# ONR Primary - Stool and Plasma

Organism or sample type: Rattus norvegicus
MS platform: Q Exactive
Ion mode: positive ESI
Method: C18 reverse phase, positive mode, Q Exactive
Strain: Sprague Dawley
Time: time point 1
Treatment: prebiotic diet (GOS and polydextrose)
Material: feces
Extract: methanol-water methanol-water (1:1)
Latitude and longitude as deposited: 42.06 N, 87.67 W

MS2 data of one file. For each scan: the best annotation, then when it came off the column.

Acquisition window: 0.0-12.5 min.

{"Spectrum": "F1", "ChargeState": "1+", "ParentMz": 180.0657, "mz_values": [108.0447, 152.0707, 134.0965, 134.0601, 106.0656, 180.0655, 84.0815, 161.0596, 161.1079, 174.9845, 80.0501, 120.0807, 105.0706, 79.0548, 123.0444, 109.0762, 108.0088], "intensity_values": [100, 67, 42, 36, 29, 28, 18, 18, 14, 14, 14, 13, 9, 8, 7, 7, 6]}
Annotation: Ion formula C9H10NO3+; adduct and structure open. Confidence 0.99. tR 1.2 min.
Peaks: 79.0548 C6H7+ (loss of C3H3NO3) | 80.0501 C5H6N+ (loss of C4H4O3) | 105.0706 C8H9+ (loss of CHNO3) | 106.0656 C7H8N+ (loss of C2H2O3) | 108.0447 C6H6NO+ (loss of C3H4O2) | 123.0444 C7H7O2+ (loss of C2H3NO) | 134.0601 C8H8NO+ (loss of CH2O2) | 152.0707 C8H10NO2+ (loss of CO) | 180.0655 precursor

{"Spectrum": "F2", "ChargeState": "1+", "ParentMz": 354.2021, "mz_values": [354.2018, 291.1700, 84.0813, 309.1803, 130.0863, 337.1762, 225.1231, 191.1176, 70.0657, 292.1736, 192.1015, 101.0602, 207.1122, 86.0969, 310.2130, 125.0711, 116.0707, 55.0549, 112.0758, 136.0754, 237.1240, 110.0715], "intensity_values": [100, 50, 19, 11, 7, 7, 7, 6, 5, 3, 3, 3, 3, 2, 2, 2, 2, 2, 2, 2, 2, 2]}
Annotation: Best ion formula, uncertain: C17H28N3O5+. Confidence 0.64. tR 0.5 min.
Peaks: 70.0657 C4H8N+ | 84.0813 C5H10N+ | 86.0969 C5H12N+ | 101.0602 C5H9O2+ | 116.0707 C5H10NO2+ | 125.0711 C6H9N2O+ | 130.0863 C6H12NO2+ | 191.1176 C11H15N2O+ (loss of C6H13NO4) | 192.1015 C11H14NO2+ (loss of C6H14N2O3) | 207.1122 C11H15N2O2+ (loss of C6H13NO3) | 225.1231 C11H17N2O3+ (loss of C6H11NO2) | 291.1700 C16H23N2O3+ (loss of CH5NO2) | 309.1803 C16H25N2O4+ (loss of CH3NO) | 310.2130 C16H28N3O3+ (loss of CO2) | 337.1762 C17H25N2O5+ (loss of NH3) | 354.2018 precursor

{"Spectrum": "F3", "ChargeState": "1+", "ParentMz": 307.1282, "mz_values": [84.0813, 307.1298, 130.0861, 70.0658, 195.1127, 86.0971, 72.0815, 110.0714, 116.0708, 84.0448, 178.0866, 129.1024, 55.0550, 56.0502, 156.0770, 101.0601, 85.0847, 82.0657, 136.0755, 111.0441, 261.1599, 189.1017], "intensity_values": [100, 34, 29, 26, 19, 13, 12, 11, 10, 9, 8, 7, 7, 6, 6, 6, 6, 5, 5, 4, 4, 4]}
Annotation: Best ion formula, uncertain: C15H19N2O5+. Confidence 0.57. tR 0.5 min.
Peaks: 55.0550 C4H7+ | 56.0502 C3H6N+ | 70.0658 C4H8N+ | 72.0815 C4H10N+ | 82.0657 C5H8N+ | 84.0448 C4H6NO+ | 84.0813 C5H10N+ | 86.0971 C5H12N+ | 101.0601 C5H9O2+ | 111.0441 C6H7O2+ (loss of C9H12N2O3) | 116.0708 C5H10NO2+ (loss of C10H9NO3) | 129.1024 C6H13N2O+ (loss of C9H6O4) | 130.0861 C6H12NO2+ (loss of C9H7NO3) | 136.0755 C8H10NO+ (loss of C7H9NO4) | 178.0866 C10H12NO2+ (loss of C5H7NO3) | 189.1017 C11H13N2O+ (loss of C4H6O4) | 195.1127 C10H15N2O2+ (loss of C5H4O3) | 307.1298 precursor

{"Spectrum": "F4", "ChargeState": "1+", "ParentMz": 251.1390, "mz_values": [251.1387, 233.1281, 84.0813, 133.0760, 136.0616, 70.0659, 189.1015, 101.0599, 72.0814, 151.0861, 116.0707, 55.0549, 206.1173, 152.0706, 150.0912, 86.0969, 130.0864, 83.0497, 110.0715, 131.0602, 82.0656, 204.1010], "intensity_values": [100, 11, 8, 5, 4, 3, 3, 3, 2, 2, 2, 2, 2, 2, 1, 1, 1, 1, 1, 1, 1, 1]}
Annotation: Ion formula C13H19N2O3+; adduct and structure open. Confidence 0.99. tR 0.6 min.
Peaks: 55.0549 C4H7+ (loss of C9H12N2O3) | 70.0659 C4H8N+ (loss of C9H11NO3) | 72.0814 C4H10N+ (loss of C9H9NO3) | 82.0656 C5H8N+ (loss of C8H11NO3) | 83.0497 C5H7O+ (loss of C8H12N2O2) | 84.0813 C5H10N+ (loss of C8H9NO3) | 86.0969 C5H12N+ (loss of C8H7NO3) | 101.0599 C5H9O2+ (loss of C8H10N2O) | 116.0707 C5H10NO2+ (loss of C8H9NO) | 130.0864 C6H12NO2+ (loss of C7H7NO) | 131.0602 C8H7N2+ (loss of C5H12O3) | 133.0760 C8H9N2+ (loss of C5H10O3) | 150.0912 C9H12NO+ (loss of C4H7NO2) | 151.0861 C8H11N2O+ (loss of C5H8O2) | 152.0706 C8H10NO2+ (loss of C5H9NO) | 189.1015 C11H13N2O+ (loss of C2H6O2) | 206.1173 C12H16NO2+ (loss of CH3NO) | 233.1281 C13H17N2O2+ (loss of H2O) | 251.1387 precursor

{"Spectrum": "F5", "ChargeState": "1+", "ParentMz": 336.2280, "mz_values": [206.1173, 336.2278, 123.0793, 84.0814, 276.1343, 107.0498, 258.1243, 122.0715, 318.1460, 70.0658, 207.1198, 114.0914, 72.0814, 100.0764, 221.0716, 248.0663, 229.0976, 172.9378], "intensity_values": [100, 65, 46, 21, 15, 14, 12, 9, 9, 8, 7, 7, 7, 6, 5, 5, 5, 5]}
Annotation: Best ion formula, uncertain: C18H30N3O3+. Confidence 0.57. tR 1.2 min.
Peaks: 70.0658 C4H8N+ | 72.0814 C4H10N+ | 84.0814 C5H10N+ | 100.0764 C5H10NO+ | 107.0498 C7H7O+ | 114.0914 C6H12NO+ | 122.0715 C6H8N3+ | 123.0793 C6H9N3+• | 206.1173 C12H16NO2+ (loss of C6H14N2O) | 336.2278 precursor
Ranked candidates for C18H29N3O3 [M+H]+: CC(=O)NCCCCNCCCNC(=O)CCc1ccc(O)cc1 (in silico), p=0.17 | not listed, p=0.83

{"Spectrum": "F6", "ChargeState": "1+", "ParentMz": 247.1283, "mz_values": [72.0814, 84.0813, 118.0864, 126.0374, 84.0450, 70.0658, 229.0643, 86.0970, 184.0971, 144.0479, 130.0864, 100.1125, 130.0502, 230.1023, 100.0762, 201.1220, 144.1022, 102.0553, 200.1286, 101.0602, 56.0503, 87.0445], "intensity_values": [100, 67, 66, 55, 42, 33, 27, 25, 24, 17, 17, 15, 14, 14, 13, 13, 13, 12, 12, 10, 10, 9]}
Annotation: C10H19N2O5+; most likely C10H18N2O5 as [M+H]+. No structure assigned. Confidence 0.94. tR 0.5 min.
Peaks: 56.0503 C3H6N+ (loss of C7H13NO5) | 70.0658 C4H8N+ (loss of C6H11NO5) | 72.0814 C4H10N+ (loss of C6H9NO5) | 84.0450 C4H6NO+ (loss of C6H13NO4) | 84.0813 C5H10N+ (loss of C5H9NO5) | 86.0970 C5H12N+ (loss of C5H7NO5) | 87.0445 C4H7O2+ (loss of C6H12N2O3) | 100.0762 C5H10NO+ (loss of C5H9NO4) | 100.1125 C6H14N+ (loss of C4H5NO5) | 101.0602 C5H9O2+ (loss of C5H10N2O3) | 102.0553 C4H8NO2+ (loss of C6H11NO3) | 118.0864 C5H12NO2+ (loss of C5H7NO3) | 130.0502 C5H8NO3+ (loss of C5H11NO2) | 130.0864 C6H12NO2+ (loss of C4H7NO3) | 144.1022 C7H14NO2+ (loss of C3H5NO3) | 184.0971 C9H14NO3+ (loss of CH5NO2) | 230.1023 C10H16NO5+ (loss of NH3)
Ranked candidates for C10H18N2O5 [M+H]+: gamma-glutamylvaline, CC(C)C(NC(=O)CCC(N)C(=O)O)C(=O)O, p=0.49 | 2-amino-5-[[(1S)-1-carboxybutyl]amino]-5-oxopentanoic acid, CCCC(NC(=O)CCC(N)C(=O)O)C(=O)O, p=0.09 | H-glu-val-oh, CC(C)C(NC(=O)C(N)CCC(=O)O)C(=O)O, p=0.05 | not listed, p=0.37

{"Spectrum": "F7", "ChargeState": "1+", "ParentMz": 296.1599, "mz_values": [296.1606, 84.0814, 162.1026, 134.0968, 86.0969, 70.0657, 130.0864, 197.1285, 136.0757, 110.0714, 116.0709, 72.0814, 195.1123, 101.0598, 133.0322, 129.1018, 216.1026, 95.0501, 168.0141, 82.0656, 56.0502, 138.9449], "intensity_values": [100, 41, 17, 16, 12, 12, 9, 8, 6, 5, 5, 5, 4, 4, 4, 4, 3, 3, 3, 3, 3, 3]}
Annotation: Ion formula C14H22N3O4+; adduct and structure open. Confidence 0.93. tR 2.3 min.
Peaks: 56.0502 C3H6N+ | 70.0657 C4H8N+ | 72.0814 C4H10N+ | 82.0656 C5H8N+ | 84.0814 C5H10N+ | 86.0969 C5H12N+ | 95.0501 C6H7O+ | 101.0598 C5H9O2+ (loss of C9H13N3O2) | 110.0714 C5H8N3+ (loss of C9H14O4) | 116.0709 C5H10NO2+ (loss of C9H12N2O2) | 129.1018 C6H13N2O+ (loss of C8H9NO3) | 130.0864 C6H12NO2+ (loss of C8H10N2O2) | 134.0968 C9H12N+ (loss of C5H10N2O4) | 136.0757 C8H10NO+ (loss of C6H12N2O3) | 162.1026 C9H12N3+ (loss of C5H10O4) | 195.1123 C10H15N2O2+ (loss of C4H7NO2) | 197.1285 C10H17N2O2+ (loss of C4H5NO2) | 216.1026 C13H14NO2+ (loss of CH8N2O2) | 296.1606 precursor
Ranked candidates for C14H18N2O4 [M+NH4]+: tyrosyl-proline, NC(Cc1ccc(O)cc1)C(=O)N1CCCC1C(=O)O, p=0.15 | prolyltyrosine, O=C(O)C(Cc1ccc(O)cc1)NC(=O)C1CCCN1, p=0.05 | not listed, p=0.80

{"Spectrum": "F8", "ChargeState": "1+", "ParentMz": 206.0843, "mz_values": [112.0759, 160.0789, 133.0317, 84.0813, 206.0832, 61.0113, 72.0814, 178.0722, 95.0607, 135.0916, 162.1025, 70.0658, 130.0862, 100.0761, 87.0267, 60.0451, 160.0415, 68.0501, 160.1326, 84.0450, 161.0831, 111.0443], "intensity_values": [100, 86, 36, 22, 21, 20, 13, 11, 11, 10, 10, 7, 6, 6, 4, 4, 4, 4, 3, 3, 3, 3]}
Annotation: C8H16NO3S+; most likely C8H15NO3S as [M+H]+. No structure assigned. Class: Carboxylic acids and derivatives. Confidence 0.99. tR 0.4 min.
Peaks: 60.0451 C2H6NO+ (loss of C6H10O2S) | 61.0113 C2H5S+ (loss of C6H11NO3) | 70.0658 C4H8N+ (loss of C4H8O3S) | 72.0814 C4H10N+ (loss of C4H6O3S) | 84.0813 C5H10N+ (loss of C3H6O3S) | 87.0267 C4H7S+ (loss of C4H9NO3) | 100.0761 C5H10NO+ (loss of C3H6O2S) | 112.0759 C6H10NO+ (loss of C2H6O2S) | 130.0862 C6H12NO2+ (loss of C2H4OS) | 133.0317 C5H9O2S+ (loss of C3H7NO) | 160.0789 C7H14NOS+ (loss of CH2O2) | 206.0832 precursor
Ranked candidates for C8H15NO3S [M+H]+: CSCCC(NC(C)C=O)C(=O)O, p=0.10 | not listed, p=0.90

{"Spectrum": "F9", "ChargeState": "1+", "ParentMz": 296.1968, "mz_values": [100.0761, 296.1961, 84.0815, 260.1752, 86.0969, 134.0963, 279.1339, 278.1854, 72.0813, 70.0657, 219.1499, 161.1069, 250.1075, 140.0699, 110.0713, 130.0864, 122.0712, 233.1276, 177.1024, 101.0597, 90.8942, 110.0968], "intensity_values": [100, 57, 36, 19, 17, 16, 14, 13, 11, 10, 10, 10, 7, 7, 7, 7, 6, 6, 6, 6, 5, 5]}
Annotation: Best ion formula, uncertain: C15H26N3O3+. Confidence 0.74. tR 1.1 min.
Peaks: 70.0657 C4H8N+ | 72.0813 C4H10N+ | 84.0815 C5H10N+ | 86.0969 C5H12N+ | 100.0761 C5H10NO+ (loss of C10H16N2O2) | 101.0597 C5H9O2+ (loss of C10H17N3O) | 110.0713 C5H8N3+ (loss of C10H18O3) | 110.0968 C7H12N+ (loss of C8H14N2O3) | 122.0712 C6H8N3+ (loss of C9H18O3) | 130.0864 C6H12NO2+ (loss of C9H14N2O) | 134.0963 C9H12N+ (loss of C6H14N2O3) | 140.0699 C7H10NO2+ (loss of C8H16N2O) | 161.1069 C10H13N2+ (loss of C5H13NO3) | 177.1024 C10H13N2O+ (loss of C5H13NO2) | 219.1499 C13H19N2O+ (loss of C2H7NO2) | 260.1752 C15H22N3O+ (loss of 2 H2O) | 296.1961 precursor

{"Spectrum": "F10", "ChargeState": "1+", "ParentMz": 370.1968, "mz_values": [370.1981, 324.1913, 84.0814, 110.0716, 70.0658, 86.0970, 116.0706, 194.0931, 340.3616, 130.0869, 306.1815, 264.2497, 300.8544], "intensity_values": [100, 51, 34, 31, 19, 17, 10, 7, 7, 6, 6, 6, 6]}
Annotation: C17H28N3O6+; most likely C17H27N3O6 as [M+H]+. No structure assigned. Confidence 0.81. tR 2.0 min.
Peaks: 70.0658 C4H8N+ | 84.0814 C5H10N+ | 86.0970 C5H12N+ | 110.0716 C5H8N3+ | 116.0706 C5H10NO2+ | 130.0869 C6H12NO2+ | 194.0931 C9H12N3O2+ (loss of C8H16O4) | 306.1815 C16H24N3O3+ (loss of CH2O2 + H2O) | 324.1913 C16H26N3O4+ (loss of CH2O2) | 370.1981 precursor
Ranked candidates for C17H27N3O6 [M+H]+: O=C(O)CCCCCCCCC(O)C(=O)NC(Cc1cnc[nH]1)C(=O)O (in silico), p=0.09 | O=C(O)CCCCCCCC(O)CC(=O)NC(Cc1cnc[nH]1)C(=O)O (in silico), p=0.05 | not listed, p=0.86

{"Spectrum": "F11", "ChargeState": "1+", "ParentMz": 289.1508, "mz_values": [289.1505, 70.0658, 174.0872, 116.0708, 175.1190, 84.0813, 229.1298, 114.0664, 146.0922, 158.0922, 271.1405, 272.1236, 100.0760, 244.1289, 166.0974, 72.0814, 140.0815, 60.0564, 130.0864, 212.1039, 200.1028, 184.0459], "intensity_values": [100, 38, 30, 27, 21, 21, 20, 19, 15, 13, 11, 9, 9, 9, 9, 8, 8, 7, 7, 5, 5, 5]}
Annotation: Best formula C11H20N4O5 as [M+H]+; not identified further. tR 0.3 min.
Peaks: 70.0658 C4H8N+ | 72.0814 C4H10N+ | 84.0813 C5H10N+ | 100.0760 C5H10NO+ (loss of C6H11N3O4) | 114.0664 C4H8N3O+ (loss of C7H13NO4) | 116.0708 C5H10NO2+ (loss of C6H11N3O3) | 130.0864 C6H12NO2+ (loss of C5H9N3O3) | 140.0815 C6H10N3O+ (loss of C5H11NO4) | 146.0922 C5H12N3O2+ (loss of C6H9NO3) | 158.0922 C6H12N3O2+ (loss of C5H9NO3) | 166.0974 C8H12N3O+ (loss of C3H9NO4) | 174.0872 C6H12N3O3+ (loss of C5H9NO2) | 175.1190 C6H15N4O2+ (loss of C5H6O3) | 200.1028 C8H14N3O3+ (loss of C3H7NO2) | 212.1039 C9H14N3O3+ (loss of C2H7NO2) | 229.1298 C9H17N4O3+ (loss of C2H4O2) | 244.1289 C10H18N3O4+ (loss of CH3NO) | 271.1405 C11H19N4O4+ (loss of H2O) | 272.1236 C11H18N3O5+ (loss of NH3) | 289.1505 precursor

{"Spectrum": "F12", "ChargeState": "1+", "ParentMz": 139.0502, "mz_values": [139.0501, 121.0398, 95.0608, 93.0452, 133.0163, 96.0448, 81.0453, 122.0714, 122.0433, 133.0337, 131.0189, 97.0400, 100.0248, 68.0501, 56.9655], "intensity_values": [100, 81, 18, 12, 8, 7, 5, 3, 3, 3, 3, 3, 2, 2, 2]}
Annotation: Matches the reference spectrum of Urocanic acid. Formula C6H6N2O2, ion [M+H]+, structure O=C(O)C=Cc1c[nH]cn1. tR 0.3 min.
Peaks: 68.0501 C4H6N+ (loss of C2HNO2) | 93.0452 C5H5N2+ (loss of CH2O2) | 95.0608 C5H7N2+ (loss of CO2) | 97.0400 C4H5N2O+ (loss of C2H2O) | 121.0398 C6H5N2O+ (loss of H2O) | 139.0501 precursor

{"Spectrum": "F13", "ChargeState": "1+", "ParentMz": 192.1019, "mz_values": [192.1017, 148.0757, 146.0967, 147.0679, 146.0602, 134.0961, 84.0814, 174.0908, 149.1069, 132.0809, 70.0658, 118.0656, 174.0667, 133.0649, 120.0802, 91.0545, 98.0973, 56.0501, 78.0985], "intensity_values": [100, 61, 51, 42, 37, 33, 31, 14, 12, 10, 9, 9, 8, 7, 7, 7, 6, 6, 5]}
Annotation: Ion formula C11H14NO2+; adduct and structure open. Confidence 1.00. tR 0.8 min.
Peaks: 56.0501 C3H6N+ (loss of C8H8O2) | 70.0658 C4H8N+ (loss of C7H6O2) | 84.0814 C5H10N+ (loss of C6H4O2) | 91.0545 C7H7+ (loss of C4H7NO2) | 118.0656 C8H8N+ (loss of C3H6O2) | 120.0802 C8H10N+ (loss of C3H4O2) | 132.0809 C9H10N+ (loss of C2H4O2) | 133.0649 C9H9O+ (loss of C2H5NO) | 134.0961 C9H12N+ (loss of C2H2O2) | 146.0602 C9H8NO+ (loss of C2H6O) | 146.0967 C10H12N+ (loss of CH2O2) | 147.0679 C9H9NO+• | 148.0757 C9H10NO+ (loss of C2H4O) | 174.0908 C11H12NO+ (loss of H2O) | 192.1017 precursor

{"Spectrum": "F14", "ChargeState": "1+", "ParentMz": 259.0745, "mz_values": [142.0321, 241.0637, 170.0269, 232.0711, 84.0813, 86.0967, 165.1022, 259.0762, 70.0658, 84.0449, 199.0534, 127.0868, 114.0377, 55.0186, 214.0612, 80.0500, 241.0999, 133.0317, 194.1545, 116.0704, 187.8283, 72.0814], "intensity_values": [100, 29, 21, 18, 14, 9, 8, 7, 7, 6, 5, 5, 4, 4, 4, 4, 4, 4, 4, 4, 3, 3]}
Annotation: C10H15N2O4S+; most likely C10H14N2O4S as [M+H]+. No structure assigned. Class: Carboxylic acids and derivatives. Confidence 0.70. tR 1.1 min.
Peaks: 55.0186 C3H3O+ | 70.0658 C4H8N+ (loss of C6H7NO4S) | 84.0449 C4H6NO+ (loss of C6H9NO3S) | 84.0813 C5H10N+ (loss of C5H5NO4S) | 86.0967 C5H12N+ (loss of C5H3NO4S) | 114.0377 C5H8NS+ (loss of C5H7NO4) | 127.0868 C6H11N2O+ (loss of C4H4O3S) | 142.0321 C6H8NOS+ (loss of C4H7NO3) | 165.1022 C9H13N2O+ (loss of CH2O3S) | 170.0269 C7H8NO2S+ (loss of C3H7NO2) | 199.0534 C8H11N2O2S+ (loss of C2H4O2) | 241.0637 C10H13N2O3S+ (loss of H2O) | 259.0762 precursor

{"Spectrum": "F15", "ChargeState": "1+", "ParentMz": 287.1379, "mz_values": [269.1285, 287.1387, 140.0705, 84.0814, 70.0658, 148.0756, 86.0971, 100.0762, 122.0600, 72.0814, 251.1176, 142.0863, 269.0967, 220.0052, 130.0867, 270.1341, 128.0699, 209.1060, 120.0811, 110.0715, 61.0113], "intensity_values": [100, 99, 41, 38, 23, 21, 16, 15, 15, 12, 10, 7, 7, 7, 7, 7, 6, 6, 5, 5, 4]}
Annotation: Best ion formula, uncertain: C16H19N2O3+. May be an in-source fragment. Confidence 0.58. tR 2.4 min.
Peaks: 70.0658 C4H8N+ | 72.0814 C4H10N+ | 84.0814 C5H10N+ | 86.0971 C5H12N+ | 100.0762 C5H10NO+ (loss of C11H9NO2) | 120.0811 C8H10N+ (loss of C8H9NO3) | 122.0600 C7H8NO+ (loss of C9H11NO2) | 128.0699 C6H10NO2+ (loss of C10H9NO) | 130.0867 C6H12NO2+ (loss of C10H7NO) | 140.0705 C7H10NO2+ (loss of C9H9NO) | 142.0863 C7H12NO2+ (loss of C9H7NO) | 148.0756 C9H10NO+ (loss of C7H9NO2) | 251.1176 C16H15N2O+ (loss of 2 H2O) | 269.1285 C16H17N2O2+ (loss of H2O) | 287.1387 precursor

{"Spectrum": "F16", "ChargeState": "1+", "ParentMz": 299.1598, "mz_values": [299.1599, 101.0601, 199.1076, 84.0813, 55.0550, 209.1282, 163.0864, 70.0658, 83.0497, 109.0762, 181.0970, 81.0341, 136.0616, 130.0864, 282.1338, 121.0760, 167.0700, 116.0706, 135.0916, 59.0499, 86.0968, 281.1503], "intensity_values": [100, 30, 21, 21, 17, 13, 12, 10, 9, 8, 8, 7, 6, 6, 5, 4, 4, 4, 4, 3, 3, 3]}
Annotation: Best ion formula, uncertain: C14H23N2O5+. This ion alone may not settle the call. Confidence 0.56. tR 0.4 min.
Peaks: 55.0550 C4H7+ | 59.0499 C3H7O+ | 70.0658 C4H8N+ | 81.0341 C5H5O+ | 83.0497 C5H7O+ | 84.0813 C5H10N+ | 86.0968 C5H12N+ | 101.0601 C5H9O2+ (loss of C9H14N2O3) | 109.0762 C6H9N2+ (loss of C8H14O5) | 116.0706 C5H10NO2+ (loss of C9H13NO3) | 121.0760 C7H9N2+ (loss of C7H14O5) | 130.0864 C6H12NO2+ (loss of C8H11NO3) | 135.0916 C8H11N2+ (loss of C6H12O5) | 136.0616 C4H10NO4+ (loss of C10H13NO) | 163.0864 C9H11N2O+ (loss of C5H12O4) | 167.0700 C9H11O3+ (loss of C5H12N2O2) | 181.0970 C9H13N2O2+ (loss of C5H10O3) | 199.1076 C9H15N2O3+ (loss of C5H8O2) | 209.1282 C11H17N2O2+ (loss of C3H6O3) | 281.1503 C14H21N2O4+ (loss of H2O) | 282.1338 C14H20NO5+ (loss of NH3) | 299.1599 precursor

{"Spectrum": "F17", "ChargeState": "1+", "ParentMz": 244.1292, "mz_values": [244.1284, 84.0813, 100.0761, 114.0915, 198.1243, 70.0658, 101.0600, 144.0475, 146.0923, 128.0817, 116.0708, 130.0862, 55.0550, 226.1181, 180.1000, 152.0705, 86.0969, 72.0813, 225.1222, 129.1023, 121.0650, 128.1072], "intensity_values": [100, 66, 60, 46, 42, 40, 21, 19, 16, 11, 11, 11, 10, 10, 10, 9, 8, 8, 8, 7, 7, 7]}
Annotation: Ion formula C10H18N3O4+; adduct and structure open. Confidence 0.96. tR 0.4 min.
Peaks: 55.0550 C4H7+ (loss of C6H11N3O4) | 70.0658 C4H8N+ (loss of C6H10N2O4) | 72.0813 C4H10N+ (loss of C6H8N2O4) | 84.0813 C5H10N+ (loss of C5H8N2O4) | 86.0969 C5H12N+ (loss of C5H6N2O4) | 100.0761 C5H10NO+ (loss of C5H8N2O3) | 101.0600 C5H9O2+ (loss of C5H9N3O2) | 114.0915 C6H12NO+ (loss of C4H6N2O3) | 116.0708 C5H10NO2+ (loss of C5H8N2O2) | 121.0650 C8H9O+ (loss of C2H9N3O3) | 128.0817 C5H10N3O+ (loss of C5H8O3) | 128.1072 C7H14NO+ (loss of C3H4N2O3) | 129.1023 C6H13N2O+ (loss of C4H5NO3) | 130.0862 C6H12NO2+ (loss of C4H6N2O2) | 146.0923 C5H12N3O2+ (loss of C5H6O2) | 152.0705 C8H10NO2+ (loss of C2H8N2O2) | 198.1243 C9H16N3O2+ (loss of CH2O2) | 226.1181 C10H16N3O3+ (loss of H2O) | 244.1284 precursor

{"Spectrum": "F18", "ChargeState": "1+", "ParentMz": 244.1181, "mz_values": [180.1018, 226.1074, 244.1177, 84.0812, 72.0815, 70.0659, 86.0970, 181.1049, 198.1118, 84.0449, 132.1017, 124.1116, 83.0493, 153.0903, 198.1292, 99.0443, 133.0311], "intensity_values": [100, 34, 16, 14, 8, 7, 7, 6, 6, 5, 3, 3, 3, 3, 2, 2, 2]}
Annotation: C11H18NO5+; most likely C11H17NO5 as [M+H]+. No structure assigned. Confidence 0.77. tR 1.1 min.
Peaks: 70.0659 C4H8N+ (loss of C7H10O5) | 72.0815 C4H10N+ (loss of C7H8O5) | 84.0449 C4H6NO+ (loss of C7H12O4) | 84.0812 C5H10N+ (loss of C6H8O5) | 86.0970 C5H12N+ (loss of C6H6O5) | 180.1018 C10H14NO2+ (loss of CH2O2 + H2O) | 198.1118 C10H16NO3+ (loss of CH2O2) | 226.1074 C11H16NO4+ (loss of H2O) | 244.1177 precursor
